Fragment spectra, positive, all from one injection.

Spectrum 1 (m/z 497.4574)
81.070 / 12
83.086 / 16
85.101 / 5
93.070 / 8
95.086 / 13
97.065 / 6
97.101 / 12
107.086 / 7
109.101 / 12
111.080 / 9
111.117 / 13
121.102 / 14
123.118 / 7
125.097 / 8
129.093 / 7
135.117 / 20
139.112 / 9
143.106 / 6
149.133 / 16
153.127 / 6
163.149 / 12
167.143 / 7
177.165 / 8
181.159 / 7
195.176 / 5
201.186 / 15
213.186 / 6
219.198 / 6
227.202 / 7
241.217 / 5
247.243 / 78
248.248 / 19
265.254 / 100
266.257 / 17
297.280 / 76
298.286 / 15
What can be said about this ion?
Ion formula C31H61O4+; adduct and structure open. Class: Fatty Acyls. Confidence 0.94. It comes off at 552 s.
Fragment ions: 81.070 = C6H9+ | 83.086 = C6H11+ | 85.101 = C6H13+ | 93.070 = C7H9+ | 95.086 = C7H11+ | 97.065 = C6H9O+ | 97.101 = C7H13+ | 107.086 = C8H11+ | 109.101 = C8H13+ | 111.080 = C7H11O+ | 111.117 = C8H15+ | 121.102 = C9H13+ | 123.118 = C9H15+ | 125.097 = C8H13O+ | 135.117 = C10H15+ | 139.112 = C9H15O+ | 143.106 = C8H15O2+ | 149.133 = C11H17+ | 153.127 = C10H17O+ | 163.149 = C12H19+ | 167.143 = C11H19O+ | 181.159 = C12H21O+ | 201.186 = C12H25O2+ | 213.186 = C13H25O2+ | 241.217 = C15H29O2+ | 247.243 = C18H31+ | 265.254 = C18H33O+ | 297.280 = C19H37O2+

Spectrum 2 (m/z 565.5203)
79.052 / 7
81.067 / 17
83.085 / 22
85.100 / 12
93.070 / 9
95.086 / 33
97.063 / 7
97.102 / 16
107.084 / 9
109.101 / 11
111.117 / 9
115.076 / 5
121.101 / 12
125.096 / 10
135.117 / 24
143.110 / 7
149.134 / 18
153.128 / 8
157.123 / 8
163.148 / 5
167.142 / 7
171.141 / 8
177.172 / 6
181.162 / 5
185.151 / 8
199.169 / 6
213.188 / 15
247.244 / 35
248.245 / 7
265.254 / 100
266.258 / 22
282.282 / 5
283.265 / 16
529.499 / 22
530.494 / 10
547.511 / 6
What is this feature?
Ion formula C36H69O4+; adduct and structure open. Confidence 1.00. It comes off at 581 s.
Fragment ions: 83.085 = C6H11+ | 93.070 = C7H9+ | 95.086 = C7H11+ | 109.101 = C8H13+ | 111.117 = C8H15+ | 115.076 = C6H11O2+ | 121.101 = C9H13+ | 125.096 = C8H13O+ | 135.117 = C10H15+ | 149.134 = C11H17+ | 153.128 = C10H17O+ | 157.123 = C9H17O2+ | 163.148 = C12H19+ | 199.169 = C12H23O2+ | 265.254 = C18H33O+ | 283.265 = C18H35O2+ | 529.499 = C36H65O2+ (2 H2O lost) | 547.511 = C36H67O3+ (H2O lost)

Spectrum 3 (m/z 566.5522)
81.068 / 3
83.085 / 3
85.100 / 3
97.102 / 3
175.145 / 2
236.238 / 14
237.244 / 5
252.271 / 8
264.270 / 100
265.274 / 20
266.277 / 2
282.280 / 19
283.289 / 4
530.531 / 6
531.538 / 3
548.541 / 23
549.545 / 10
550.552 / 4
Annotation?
Fragments are those of a ceramide. Mass fits Cer 18:1;O2/18:0, C36H71NO3, as [M+H]+. It comes off at 543 s.
Fragment ions: 236.238 = C16H30N+ | 264.270 = C18H34N+ | 282.280 = C18H36NO+ | 530.531 = C36H68NO+ (2 H2O lost) | 548.541 = C36H70NO2+ (H2O lost)

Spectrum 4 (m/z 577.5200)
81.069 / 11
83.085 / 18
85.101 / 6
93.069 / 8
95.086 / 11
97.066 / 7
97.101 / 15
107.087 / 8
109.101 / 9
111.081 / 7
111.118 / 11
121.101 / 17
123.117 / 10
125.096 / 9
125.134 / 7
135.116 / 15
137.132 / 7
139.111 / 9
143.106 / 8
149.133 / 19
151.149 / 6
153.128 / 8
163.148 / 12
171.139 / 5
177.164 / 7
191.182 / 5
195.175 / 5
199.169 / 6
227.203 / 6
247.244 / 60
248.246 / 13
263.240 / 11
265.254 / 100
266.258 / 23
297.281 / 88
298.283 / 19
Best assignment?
Ion formula C37H69O4+; adduct and structure open. Confidence 0.99. It comes off at 571 s.
Fragment ions: 83.085 = C6H11+ | 85.101 = C6H13+ | 93.069 = C7H9+ | 95.086 = C7H11+ | 97.066 = C6H9O+ | 97.101 = C7H13+ | 107.087 = C8H11+ | 109.101 = C8H13+ | 111.081 = C7H11O+ | 111.118 = C8H15+ | 121.101 = C9H13+ | 123.117 = C9H15+ | 125.096 = C8H13O+ | 135.116 = C10H15+ | 137.132 = C10H17+ | 149.133 = C11H17+ | 151.149 = C11H19+ | 153.128 = C10H17O+ | 163.148 = C12H19+ | 171.139 = C10H19O2+ | 177.164 = C13H21+ | 195.175 = C13H23O+ | 199.169 = C12H23O2+ | 265.254 = C18H33O+ | 297.281 = C19H37O2+

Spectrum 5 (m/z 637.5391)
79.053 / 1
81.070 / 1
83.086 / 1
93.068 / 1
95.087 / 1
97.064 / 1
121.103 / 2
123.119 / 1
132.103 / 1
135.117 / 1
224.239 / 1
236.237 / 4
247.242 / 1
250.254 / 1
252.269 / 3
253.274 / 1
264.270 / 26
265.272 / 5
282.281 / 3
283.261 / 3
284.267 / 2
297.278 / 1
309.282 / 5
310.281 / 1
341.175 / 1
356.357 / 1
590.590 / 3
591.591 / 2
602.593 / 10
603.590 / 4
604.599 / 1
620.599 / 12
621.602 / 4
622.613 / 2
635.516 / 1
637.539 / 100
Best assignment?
No annotation. It comes off at 580 s.

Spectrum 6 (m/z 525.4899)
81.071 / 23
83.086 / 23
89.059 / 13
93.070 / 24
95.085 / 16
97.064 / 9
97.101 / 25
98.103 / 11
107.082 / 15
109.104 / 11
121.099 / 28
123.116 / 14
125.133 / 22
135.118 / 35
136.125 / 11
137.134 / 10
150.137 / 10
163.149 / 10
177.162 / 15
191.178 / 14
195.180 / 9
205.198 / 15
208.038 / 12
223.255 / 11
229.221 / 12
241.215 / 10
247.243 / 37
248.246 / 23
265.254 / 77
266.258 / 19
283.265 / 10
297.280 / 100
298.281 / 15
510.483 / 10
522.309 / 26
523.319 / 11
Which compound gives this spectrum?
Ion formula C33H65O4+; adduct and structure open. Class: Fatty Acyls. Confidence 1.00. It comes off at 544 s.
Fragment ions: 81.071 = C6H9+ | 83.086 = C6H11+ | 93.070 = C7H9+ | 97.064 = C6H9O+ | 97.101 = C7H13+ | 125.133 = C9H17+ | 135.118 = C10H15+ | 163.149 = C12H19+ | 247.243 = C18H31+ | 265.254 = C18H33O+ | 297.280 = C19H37O2+

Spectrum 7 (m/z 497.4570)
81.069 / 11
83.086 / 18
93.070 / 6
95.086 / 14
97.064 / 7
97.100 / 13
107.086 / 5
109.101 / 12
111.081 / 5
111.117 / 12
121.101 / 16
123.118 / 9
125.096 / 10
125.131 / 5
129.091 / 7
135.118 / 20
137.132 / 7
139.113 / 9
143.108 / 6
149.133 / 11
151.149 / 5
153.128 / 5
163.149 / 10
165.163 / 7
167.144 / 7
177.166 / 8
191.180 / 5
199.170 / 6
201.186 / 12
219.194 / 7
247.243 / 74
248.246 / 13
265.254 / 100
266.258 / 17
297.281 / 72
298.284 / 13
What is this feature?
Ion formula C31H61O4+; adduct and structure open. Class: Fatty Acyls. Confidence 0.94. It comes off at 551 s.
Fragment ions: 81.069 = C6H9+ | 83.086 = C6H11+ | 93.070 = C7H9+ | 95.086 = C7H11+ | 107.086 = C8H11+ | 109.101 = C8H13+ | 111.081 = C7H11O+ | 111.117 = C8H15+ | 121.101 = C9H13+ | 123.118 = C9H15+ | 125.096 = C8H13O+ | 129.091 = C7H13O2+ | 135.118 = C10H15+ | 139.113 = C9H15O+ | 143.108 = C8H15O2+ | 149.133 = C11H17+ | 151.149 = C11H19+ | 153.128 = C10H17O+ | 163.149 = C12H19+ | 167.144 = C11H19O+ | 191.180 = C14H23+ | 199.170 = C12H23O2+ | 247.243 = C18H31+ | 265.254 = C18H33O+

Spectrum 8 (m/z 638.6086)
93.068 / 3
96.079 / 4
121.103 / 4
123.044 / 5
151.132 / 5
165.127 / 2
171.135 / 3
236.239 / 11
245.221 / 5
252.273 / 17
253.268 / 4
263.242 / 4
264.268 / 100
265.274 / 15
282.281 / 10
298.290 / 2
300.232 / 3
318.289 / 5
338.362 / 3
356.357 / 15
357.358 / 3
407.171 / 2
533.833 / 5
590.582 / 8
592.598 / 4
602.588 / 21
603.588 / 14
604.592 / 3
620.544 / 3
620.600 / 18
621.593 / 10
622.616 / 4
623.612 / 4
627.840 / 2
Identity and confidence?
C40H80NO4+; most likely C40H79NO4 as [M+H]+. No structure assigned. Confidence 0.94. It comes off at 568 s.
Fragment ions: 123.044 = C7H7O2+ | 264.268 = C18H34N+ | 602.588 = C40H76NO2+ (2 H2O lost) | 620.600 = C40H78NO3+ (H2O lost)

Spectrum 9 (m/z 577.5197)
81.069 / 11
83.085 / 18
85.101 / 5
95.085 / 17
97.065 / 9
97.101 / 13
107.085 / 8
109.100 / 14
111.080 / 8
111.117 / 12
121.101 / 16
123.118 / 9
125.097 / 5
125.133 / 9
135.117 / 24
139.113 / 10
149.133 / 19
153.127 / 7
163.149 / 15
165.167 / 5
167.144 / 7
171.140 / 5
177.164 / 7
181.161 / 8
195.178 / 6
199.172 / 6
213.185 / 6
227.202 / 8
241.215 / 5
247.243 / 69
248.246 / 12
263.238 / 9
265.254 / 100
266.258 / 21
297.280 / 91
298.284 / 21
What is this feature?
Ion formula C37H69O4+; adduct and structure open. Confidence 0.99. It comes off at 572 s.
Fragment ions: 81.069 = C6H9+ | 83.085 = C6H11+ | 85.101 = C6H13+ | 95.085 = C7H11+ | 97.065 = C6H9O+ | 97.101 = C7H13+ | 107.085 = C8H11+ | 111.080 = C7H11O+ | 111.117 = C8H15+ | 121.101 = C9H13+ | 123.118 = C9H15+ | 125.097 = C8H13O+ | 125.133 = C9H17+ | 135.117 = C10H15+ | 139.113 = C9H15O+ | 149.133 = C11H17+ | 153.127 = C10H17O+ | 163.149 = C12H19+ | 167.144 = C11H19O+ | 177.164 = C13H21+ | 213.185 = C13H25O2+ | 247.243 = C18H31+ | 263.238 = C18H31O+ | 265.254 = C18H33O+ | 297.280 = C19H37O2+

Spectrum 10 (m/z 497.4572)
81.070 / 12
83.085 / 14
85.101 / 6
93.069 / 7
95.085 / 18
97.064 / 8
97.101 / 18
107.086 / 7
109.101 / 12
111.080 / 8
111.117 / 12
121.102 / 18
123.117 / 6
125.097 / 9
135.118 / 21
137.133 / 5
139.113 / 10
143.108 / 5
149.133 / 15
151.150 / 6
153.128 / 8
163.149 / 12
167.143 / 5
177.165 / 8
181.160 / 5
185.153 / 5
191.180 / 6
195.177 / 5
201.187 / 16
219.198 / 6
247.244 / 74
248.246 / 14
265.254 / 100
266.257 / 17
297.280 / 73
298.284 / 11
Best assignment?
Ion formula C31H61O4+; adduct and structure open. Class: Fatty Acyls. Confidence 0.94. It comes off at 558 s.
Fragment ions: 81.070 = C6H9+ | 83.085 = C6H11+ | 85.101 = C6H13+ | 93.069 = C7H9+ | 95.085 = C7H11+ | 97.064 = C6H9O+ | 97.101 = C7H13+ | 107.086 = C8H11+ | 109.101 = C8H13+ | 111.080 = C7H11O+ | 111.117 = C8H15+ | 121.102 = C9H13+ | 123.117 = C9H15+ | 125.097 = C8H13O+ | 135.118 = C10H15+ | 137.133 = C10H17+ | 139.113 = C9H15O+ | 143.108 = C8H15O2+ | 149.133 = C11H17+ | 153.128 = C10H17O+ | 163.149 = C12H19+ | 167.143 = C11H19O+ | 177.165 = C13H21+ | 191.180 = C14H23+ | 247.244 = C18H31+ | 265.254 = C18H33O+ | 297.280 = C19H37O2+

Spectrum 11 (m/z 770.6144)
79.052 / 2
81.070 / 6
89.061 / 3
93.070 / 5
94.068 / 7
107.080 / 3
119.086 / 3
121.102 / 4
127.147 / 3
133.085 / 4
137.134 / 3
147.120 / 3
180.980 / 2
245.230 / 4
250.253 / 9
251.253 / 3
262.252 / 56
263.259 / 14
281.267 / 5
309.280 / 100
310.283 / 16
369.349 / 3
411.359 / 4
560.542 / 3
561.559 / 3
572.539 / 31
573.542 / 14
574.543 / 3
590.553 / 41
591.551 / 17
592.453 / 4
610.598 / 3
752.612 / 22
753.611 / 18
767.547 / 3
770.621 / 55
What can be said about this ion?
C44H84NO9+; most likely C44H83NO9 as [M+H]+. No structure assigned. Confidence 0.95. It comes off at 565 s.
Fragment ions: 81.070 = C6H9+ | 93.070 = C7H9+ | 250.253 = C17H32N+ | 262.252 = C18H32N+ | 309.280 = C20H37O2+ | 590.553 = C38H72NO3+ | 591.551 = C42H71O+ | 753.611 = C44H83NO8+• | 770.621 = C44H84NO9+ precursor

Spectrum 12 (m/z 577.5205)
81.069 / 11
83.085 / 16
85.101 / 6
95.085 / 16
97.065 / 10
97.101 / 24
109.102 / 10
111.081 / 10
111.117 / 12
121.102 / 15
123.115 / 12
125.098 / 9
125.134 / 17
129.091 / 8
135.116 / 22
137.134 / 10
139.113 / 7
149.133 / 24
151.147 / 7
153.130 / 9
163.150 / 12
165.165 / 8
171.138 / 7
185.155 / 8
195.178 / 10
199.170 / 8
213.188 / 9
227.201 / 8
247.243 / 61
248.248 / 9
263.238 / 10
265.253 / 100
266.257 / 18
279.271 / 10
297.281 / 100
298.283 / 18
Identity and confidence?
Ion formula C37H69O4+; adduct and structure open. Class: Fatty Acyls. Confidence 0.99. It comes off at 570 s.
Fragment ions: 81.069 = C6H9+ | 83.085 = C6H11+ | 85.101 = C6H13+ | 95.085 = C7H11+ | 97.065 = C6H9O+ | 97.101 = C7H13+ | 109.102 = C8H13+ | 111.081 = C7H11O+ | 111.117 = C8H15+ | 121.102 = C9H13+ | 125.134 = C9H17+ | 129.091 = C7H13O2+ | 135.116 = C10H15+ | 149.133 = C11H17+ | 171.138 = C10H19O2+ | 199.170 = C12H23O2+ | 227.201 = C14H27O2+ | 247.243 = C18H31+ | 263.238 = C18H31O+ | 265.253 = C18H33O+

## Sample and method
Species: Homo sapiens
MS platform: maXis
Sample metadata: material: stool; clinical group: rotavirus vaccine non-responder; extract: ethanol extraction; recent antibiotic use: <1 month
Project: CMI - UVA Fecal Metabolomics 10.11.2018
